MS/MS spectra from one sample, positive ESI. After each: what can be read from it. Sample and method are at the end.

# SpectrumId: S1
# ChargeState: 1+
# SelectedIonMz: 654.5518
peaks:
(57.0698,3) (69.0694,3) (71.0857,39)(C5H11+) (72.0891,3) (73.0649,14)(C4H9O+)
(83.0852,6)(C6H11+) (85.1014,52)(C6H13+) (86.1049,3) (87.0445,5)(C4H7O2+) (89.0600,100)
(90.0631,6) (99.1170,8)(C7H15+) (111.1171,2) (117.0914,15)(C6H13O2+) (127.1486,13)(C9H19+)
(133.0864,38) (134.0898,3) (135.1026,3) (141.1642,11)(C10H21+) (161.1176,3)
(171.1749,9)(C11H23O+) (177.1127,19) (185.1909,9)(C12H25O+) (215.2014,15)(C13H27O2+) (221.1387,6)
(229.1993,2) (229.2173,13)(C14H29O2+) (259.2273,7)(C15H31O3+) (273.2423,5)(C16H33O3+) (327.2043,2)
(371.2277,4)(C16H35O9+) (523.3987,3) (654.5527,7)(C35H76NO9+ (precursor))
//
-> C35H76NO9+; most likely C35H72O9 as [M+NH4]+. No structure assigned. Class: Organooxygen compounds. Elutes at 35.3 min.
Structure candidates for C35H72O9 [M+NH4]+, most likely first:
- CCCCCCCCCCOCCOCCOCCOCCOCCOCCOCCOCCOCCCCCCCCC (in silico), p=16%
- not listed, p=84%

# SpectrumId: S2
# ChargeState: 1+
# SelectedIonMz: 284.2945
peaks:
(60.0445,2)(C2H6NO+) (71.0856,3)(C5H11+) (130.1595,1)(C8H20N+) (134.0966,1) (172.1701,13)(C10H22NO+)
(173.1735,1) (211.1364,1) (240.2691,1) (242.2849,15)(C16H36N+ (loss of C2H2O)) (243.2881,3)
(282.2224,12) (282.2798,1) (284.2954,100)(C18H38NO+ (precursor))
//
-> C18H38NO+; most likely C18H37NO as [M+H]+. No structure assigned. Class: Carboxylic acids and derivatives. Elutes at 32.2 min.
Structure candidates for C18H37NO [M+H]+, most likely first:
- N,N-dioctylacetamide, CCCCCCCCN(CCCCCCCC)C(C)=O, p=12%
- not listed, p=88%

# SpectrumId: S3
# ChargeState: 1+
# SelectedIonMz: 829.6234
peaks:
(59.0491,42)(C3H7O+) (89.0600,5)(C4H9O2+) (97.1015,2) (99.0807,7)(C6H11O+) (101.0962,23)(C6H13O+)
(115.0756,10)(C6H11O2+) (115.1120,100)(C7H15O+) (116.1156,9) (117.0913,55)(C6H13O2+) (118.0947,4)
(133.0867,3) (157.1228,2) (159.1383,3) (173.1541,59)(C10H21O2+) (174.1576,8)
(175.1333,8)(C9H19O3+) (229.1992,6) (231.1964,8)(C13H27O3+) (233.1755,6)(C12H25O4+) (387.3667,13)
(388.3706,3) (439.1341,7) (441.1324,4) (441.3030,3) (441.4132,2)
(445.2928,3) (445.4088,8) (446.4109,2) (447.3673,3) (449.3816,3)
//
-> C43H89O14+; most likely C43H88O14 as [M+H]+. No structure assigned. Class: Organooxygen compounds. Elutes at 31.3 min.
Structure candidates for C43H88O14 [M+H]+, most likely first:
- CCCCOC(C)COC(C)COC(C)COC(C)COC(C)COC(C)COC(C)COC(C)COC(C)COC(C)COC(C)COC(C)COC(C)CO, p=13%
- CCCCOCC(C)OCC(C)OCC(C)OCC(C)OCC(C)OCC(C)OCC(C)OCC(C)OCC(C)OCC(C)OCC(C)OCC(C)OCC(C)O (in silico), p=3%
- not listed, p=84%

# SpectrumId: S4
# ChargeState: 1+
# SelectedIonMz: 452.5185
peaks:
(71.0855,3)(C5H11+) (85.1013,2)(C6H13+) (101.0713,1) (172.2062,11)(C11H26N+) (173.2098,1)
(219.1020,1) (229.1991,1) (230.2022,1) (231.1957,1) (232.1985,1)
(410.4367,1) (450.4097,1) (452.5199,100)(C31H66N+ (precursor))
//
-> Ion formula C31H66N+; adduct and structure open. Elutes at 31.7 min.

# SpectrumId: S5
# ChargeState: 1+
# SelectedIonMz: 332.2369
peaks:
(57.0698,4)(C4H9+) (81.0700,2) (95.0856,3) (109.1013,2) (134.0968,2)
(220.1125,83)(C16H14N+) (221.1160,16) (260.1440,3) (261.1510,2) (332.2378,100)(C24H30N+ (precursor))
//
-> C24H30N+; most likely C24H29N as [M+H]+. No structure assigned. Elutes at 31.9 min.
Structure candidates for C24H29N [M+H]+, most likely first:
- N-[4-(2,4,4-trimethylpentan-2-yl)phenyl]naphthalen-1-amine, CC(C)(C)CC(C)(C)c1ccc(Nc2cccc3ccccc23)cc1, p=18%
- not listed, p=82%

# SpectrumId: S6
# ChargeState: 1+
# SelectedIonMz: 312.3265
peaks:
(60.0449,1)(C2H6NO+) (71.0859,1)(C5H11+) (85.1021,1)(C6H13+) (172.1698,3)(C10H22NO+) (200.2018,13)(C12H26NO+)
(201.2054,1) (270.2802,3)(C17H36NO+ (loss of C3H6)) (270.3163,11)(C18H40N+ (loss of C2H2O)) (271.3203,2) (310.3115,10)
(312.3270,100)(C20H42NO+ (precursor))
//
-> C20H42NO+; most likely C20H41NO as [M+H]+. No structure assigned. Class: Carboxylic acids and derivatives. Elutes at 35.6 min.
Structure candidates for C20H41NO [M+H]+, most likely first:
- N-decyl-N-octylacetamide, CCCCCCCCCCN(CCCCCCCC)C(C)=O, p=10%
- not listed, p=90%

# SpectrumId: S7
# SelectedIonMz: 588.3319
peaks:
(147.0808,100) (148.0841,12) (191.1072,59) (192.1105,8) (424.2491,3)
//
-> Unknown. Elutes at 31.3 min.

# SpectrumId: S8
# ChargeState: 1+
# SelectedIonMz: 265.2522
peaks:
(67.0542,47)(C5H7+) (69.0699,100)(C5H9+) (70.0729,5) (71.0493,8)(C4H7O+) (71.0853,38)(C5H11+)
(77.0058,42) (78.0082,7) (79.0542,19)(C6H7+) (81.0702,68)(C6H9+) (83.0856,88)(C6H11+)
(84.0885,6) (85.0653,9)(C5H9O+) (85.1016,31)(C6H13+) (93.0698,34)(C7H9+) (95.0856,98)(C7H11+)
(97.0653,13)(C6H9O+) (97.1016,77)(C7H13+) (98.9849,13) (105.0701,6) (107.0853,29)(C8H11+)
(109.1014,42)(C8H13+) (111.0804,15)(C7H11O+) (111.1170,15)(C8H15+) (121.1013,23)(C9H13+) (123.1176,15)(C9H15+)
(125.0967,8)(C8H13O+) (135.1172,25)(C10H15+) (136.1211,6) (137.1334,5)(C10H17+) (149.1337,10)(C11H17+)
(163.1496,7) (247.2429,18)(C18H31+ (loss of H2O)) (250.1623,5) (263.2077,8) (263.2200,8)
(265.2508,20)(C18H33O+ (precursor))
//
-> C18H34O2, seen as [M+H-H2O]+: FA 18:1. (fatty acid). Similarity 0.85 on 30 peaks. Elutes at 30.5 min.

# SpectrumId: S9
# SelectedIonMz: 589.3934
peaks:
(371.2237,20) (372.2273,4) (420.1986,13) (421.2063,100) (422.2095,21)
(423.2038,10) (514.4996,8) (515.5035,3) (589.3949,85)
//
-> Unassigned. Elutes at 35.0 min.

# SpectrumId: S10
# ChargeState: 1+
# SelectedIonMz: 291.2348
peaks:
(57.0698,8)(C4H9+) (58.9953,3) (69.0700,7)(C5H9+) (71.0856,49)(C5H11+) (72.0887,4)
(77.0056,100)(C2H5OS+) (78.0080,4) (79.0015,4) (81.0696,5)(C6H9+) (83.0854,4)(C6H11+)
(85.1013,32)(C6H13+) (86.1039,2) (95.0163,2) (95.0860,5)(C7H11+) (97.1004,3)
(109.1015,4)(C8H13+) (110.0600,3) (120.0811,2) (134.0967,22) (148.1125,9)
(180.0818,2) (182.0958,8) (190.1590,9) (195.1034,3) (196.1123,13)
(208.1129,2) (210.1284,54) (211.1361,14) (224.1437,15) (225.1513,5)
(266.1916,5) (289.2347,2) (291.2358,23)(C16H35O2S+ (precursor))
//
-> C16H35O2S+; most likely C16H34O2S as [M+H]+. No structure assigned. Elutes at 31.5 min.

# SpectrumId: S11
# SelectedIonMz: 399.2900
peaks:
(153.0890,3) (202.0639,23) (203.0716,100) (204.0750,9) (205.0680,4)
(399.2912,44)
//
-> No annotation. Elutes at 30.8 min.

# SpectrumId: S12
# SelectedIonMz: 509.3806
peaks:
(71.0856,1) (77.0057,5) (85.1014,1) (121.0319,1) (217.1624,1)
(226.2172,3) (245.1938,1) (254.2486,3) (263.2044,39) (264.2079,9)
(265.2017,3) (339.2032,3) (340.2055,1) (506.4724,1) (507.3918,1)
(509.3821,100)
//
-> Unknown. Elutes at 31.6 min.

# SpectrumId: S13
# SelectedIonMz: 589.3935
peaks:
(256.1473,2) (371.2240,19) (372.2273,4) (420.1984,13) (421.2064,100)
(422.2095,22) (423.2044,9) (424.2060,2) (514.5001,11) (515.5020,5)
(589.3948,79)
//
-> Unassigned. Elutes at 35.0 min.

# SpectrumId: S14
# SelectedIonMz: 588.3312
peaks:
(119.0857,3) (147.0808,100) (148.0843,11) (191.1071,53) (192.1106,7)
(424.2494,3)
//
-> Not annotated. Elutes at 31.3 min.

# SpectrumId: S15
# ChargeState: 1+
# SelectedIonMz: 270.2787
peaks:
(57.0698,2)(C4H9+) (71.0856,10)(C5H11+) (74.0601,1) (158.1542,36)(C9H20NO+) (159.1579,4)
(172.1702,1) (200.2014,1) (270.2796,100)(C17H36NO+ (precursor))
//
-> C17H36NO+; most likely C17H35NO as [M+H]+. No structure assigned. Elutes at 31.7 min.
Structure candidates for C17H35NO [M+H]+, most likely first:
- N,N-bis(2-ethylhexyl)formamide, CCCCC(CC)CN(C=O)CC(CC)CCCC, p=14%
- N,N-dioctylformamide, CCCCCCCCN(C=O)CCCCCCCC, p=6%
- N-octylnonanamide, CCCCCCCCNC(=O)CCCCCCCC, p=4%
- not listed, p=76%

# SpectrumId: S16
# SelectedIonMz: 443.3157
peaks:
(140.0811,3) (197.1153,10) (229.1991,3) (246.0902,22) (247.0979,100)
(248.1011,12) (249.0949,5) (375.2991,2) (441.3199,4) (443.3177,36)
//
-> No confident match or formula. Elutes at 30.4 min.

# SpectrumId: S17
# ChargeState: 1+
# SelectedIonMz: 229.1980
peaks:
(57.0697,23)(C4H9+) (58.0739,2) (61.0106,37)(C2H5S+) (62.0140,2) (67.0542,3)
(69.0700,16)(C5H9+) (71.0856,100)(C5H11+) (72.0438,5) (72.0890,6) (75.0260,5)(C3H7S+)
(81.0189,2) (83.0853,11)(C6H11+) (85.1013,39)(C6H13+) (95.0870,3) (97.1013,3)
(109.1023,2) (112.1128,3) (184.1000,8) (213.1266,2) (227.1632,13)
(227.2010,4) (229.1987,4)(C14H29S+ (precursor))
//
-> Ion formula C14H29S+; adduct and structure open. Elutes at 30.5 min.
Structure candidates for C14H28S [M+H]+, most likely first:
- 1-ethenylsulfanyldodecane, C=CSCCCCCCCCCCCC, p=12%
- not listed, p=88%

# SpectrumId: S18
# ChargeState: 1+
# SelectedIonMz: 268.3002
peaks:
(58.0653,12)(C3H8N+) (59.0679,1) (69.0697,2)(C5H9+) (71.0867,1) (83.0853,1)(C6H11+)
(97.1015,1)(C7H13+) (128.1439,3)(C8H18N+) (142.1588,5)(C9H20N+) (143.1641,1) (156.1747,9)(C10H22N+)
(157.1799,1) (170.1917,4)(C11H24N+ (loss of C7H14)) (171.1937,1) (184.2062,9)(C12H26N+ (loss of C6H12)) (185.2116,1)
(198.2213,1)(C13H28N+ (loss of C5H10)) (226.1462,1) (268.3009,100)(C18H38N+ (precursor))
//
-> Ion formula C18H38N+; adduct and structure open. Class: Organonitrogen compounds. Elutes at 35.2 min.

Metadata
Acquired on: maXis
Preparation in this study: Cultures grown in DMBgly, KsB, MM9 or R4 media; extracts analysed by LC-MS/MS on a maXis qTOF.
Run type: medium control
Medium: R4
Project: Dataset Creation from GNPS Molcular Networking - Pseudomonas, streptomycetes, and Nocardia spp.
